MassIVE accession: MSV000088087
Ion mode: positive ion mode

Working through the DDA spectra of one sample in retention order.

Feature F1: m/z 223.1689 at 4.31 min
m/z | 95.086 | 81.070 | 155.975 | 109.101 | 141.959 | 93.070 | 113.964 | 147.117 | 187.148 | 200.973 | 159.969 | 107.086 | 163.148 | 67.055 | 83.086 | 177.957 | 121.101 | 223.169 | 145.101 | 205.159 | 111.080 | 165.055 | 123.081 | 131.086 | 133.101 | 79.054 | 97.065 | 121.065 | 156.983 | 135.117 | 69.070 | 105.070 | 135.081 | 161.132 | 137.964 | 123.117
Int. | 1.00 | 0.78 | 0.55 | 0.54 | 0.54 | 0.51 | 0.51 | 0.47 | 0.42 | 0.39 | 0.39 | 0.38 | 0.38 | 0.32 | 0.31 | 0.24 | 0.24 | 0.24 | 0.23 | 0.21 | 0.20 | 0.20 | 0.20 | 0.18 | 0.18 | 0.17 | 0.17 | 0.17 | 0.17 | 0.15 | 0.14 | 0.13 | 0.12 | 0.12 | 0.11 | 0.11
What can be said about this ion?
Ion formula C14H23O2+; adduct and structure open.
Assigned peaks: 223.169 C14H23O2+ precursor; 205.159 C14H21O+ loss of H2O; 187.148 C14H19+ loss of 2 H2O; 163.148 C12H19+ loss of C2H4O2; 161.132 C12H17+ loss of C2H6O2; 147.117 C11H15+ loss of C3H8O2; 145.101 C11H13+ loss of C3H10O2; 135.117 C10H15+ loss of C4H8O2; 135.081 C9H11O+ loss of C5H12O; 133.101 C10H13+ loss of C4H10O2; 123.117 C9H15+ loss of C5H8O2; 123.081 C8H11O+ loss of C6H12O; 121.101 C9H13+ loss of C5H10O2; 121.065 C8H9O+ loss of C6H14O; 111.080 C7H11O+ loss of C7H12O; 109.101 C8H13+ loss of C6H10O2; 107.086 C8H11+ loss of C6H12O2; 105.070 C8H9+ loss of C6H14O2; 97.065 C6H9O+ loss of C8H14O; 95.086 C7H11+ loss of C7H12O2; 93.070 C7H9+ loss of C7H14O2; 83.086 C6H11+ loss of C8H12O2; 81.070 C6H9+ loss of C8H14O2; 79.054 C6H7+ loss of C8H16O2; 69.070 C5H9+ loss of C9H14O2; 67.055 C5H7+ loss of C9H16O2

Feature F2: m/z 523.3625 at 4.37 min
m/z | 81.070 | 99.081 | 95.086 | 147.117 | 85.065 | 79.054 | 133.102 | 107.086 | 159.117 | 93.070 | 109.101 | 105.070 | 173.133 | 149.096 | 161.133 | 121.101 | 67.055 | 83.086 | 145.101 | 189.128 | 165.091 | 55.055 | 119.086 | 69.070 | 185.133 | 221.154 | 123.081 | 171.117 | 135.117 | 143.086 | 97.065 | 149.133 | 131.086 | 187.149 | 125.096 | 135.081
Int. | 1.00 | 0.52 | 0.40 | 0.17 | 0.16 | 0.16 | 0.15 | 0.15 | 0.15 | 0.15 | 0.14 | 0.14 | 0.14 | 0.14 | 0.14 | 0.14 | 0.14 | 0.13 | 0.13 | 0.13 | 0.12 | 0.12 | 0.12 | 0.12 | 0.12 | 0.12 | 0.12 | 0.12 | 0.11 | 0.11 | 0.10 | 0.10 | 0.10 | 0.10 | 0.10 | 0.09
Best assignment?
C30H51O7+ fits the precursor and fragments; [M+H]+ of C30H50O7. Structure not assigned.
Assigned peaks: 221.154 C14H21O2+; 189.128 C13H17O+; 187.149 C14H19+; 185.133 C14H17+; 173.133 C13H17+; 171.117 C13H15+; 165.091 C10H13O2+; 161.133 C12H17+; 159.117 C12H15+; 149.133 C11H17+; 149.096 C10H13O+; 147.117 C11H15+; 145.101 C11H13+; 143.086 C11H11+; 135.117 C10H15+; 135.081 C9H11O+; 133.102 C10H13+; 131.086 C10H11+; 125.096 C8H13O+; 123.081 C8H11O+; 121.101 C9H13+; 119.086 C9H11+; 109.101 C8H13+; 107.086 C8H11+; 105.070 C8H9+; 99.081 C6H11O+; 97.065 C6H9O+; 95.086 C7H11+; 93.070 C7H9+; 85.065 C5H9O+; 83.086 C6H11+; 81.070 C6H9+; 79.054 C6H7+; 69.070 C5H9+; 67.055 C5H7+; 55.055 C4H7+

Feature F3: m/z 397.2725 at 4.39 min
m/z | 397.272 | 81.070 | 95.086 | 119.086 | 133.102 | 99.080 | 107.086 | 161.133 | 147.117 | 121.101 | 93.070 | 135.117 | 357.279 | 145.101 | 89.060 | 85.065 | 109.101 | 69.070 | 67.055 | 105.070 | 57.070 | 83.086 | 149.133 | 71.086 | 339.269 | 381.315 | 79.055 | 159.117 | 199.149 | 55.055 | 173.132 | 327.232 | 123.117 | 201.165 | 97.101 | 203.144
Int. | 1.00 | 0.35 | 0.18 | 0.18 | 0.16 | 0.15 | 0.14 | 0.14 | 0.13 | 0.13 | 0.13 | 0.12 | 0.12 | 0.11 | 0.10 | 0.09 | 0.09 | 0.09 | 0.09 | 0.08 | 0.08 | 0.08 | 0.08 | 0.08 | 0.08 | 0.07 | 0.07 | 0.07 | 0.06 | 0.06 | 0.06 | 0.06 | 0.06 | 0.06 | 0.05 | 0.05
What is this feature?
Formula C24H38O3 ([M+Na]+), rings plus double bonds: 6. No structure assigned.
Assigned peaks: 397.272 C24H38NaO3+ precursor; 357.279 C24H37O2+ loss of HNaO; 339.269 C24H35O+ loss of H3NaO2; 327.232 C22H31O2+ loss of C2H7NaO; 203.144 C14H19O+ loss of C10H19NaO2; 201.165 C15H21+ loss of C9H17NaO3; 199.149 C15H19+ loss of C9H19NaO3; 173.132 C13H17+; 161.133 C12H17+; 159.117 C12H15+; 149.133 C11H17+; 147.117 C11H15+; 145.101 C11H13+; 135.117 C10H15+; 133.102 C10H13+; 123.117 C9H15+; 121.101 C9H13+; 119.086 C9H11+; 109.101 C8H13+; 107.086 C8H11+; 105.070 C8H9+; 99.080 C6H11O+; 97.101 C7H13+; 95.086 C7H11+; 93.070 C7H9+; 85.065 C5H9O+; 83.086 C6H11+; 81.070 C6H9+; 79.055 C6H7+; 71.086 C5H11+; 69.070 C5H9+; 67.055 C5H7+; 57.070 C4H9+; 55.055 C4H7+
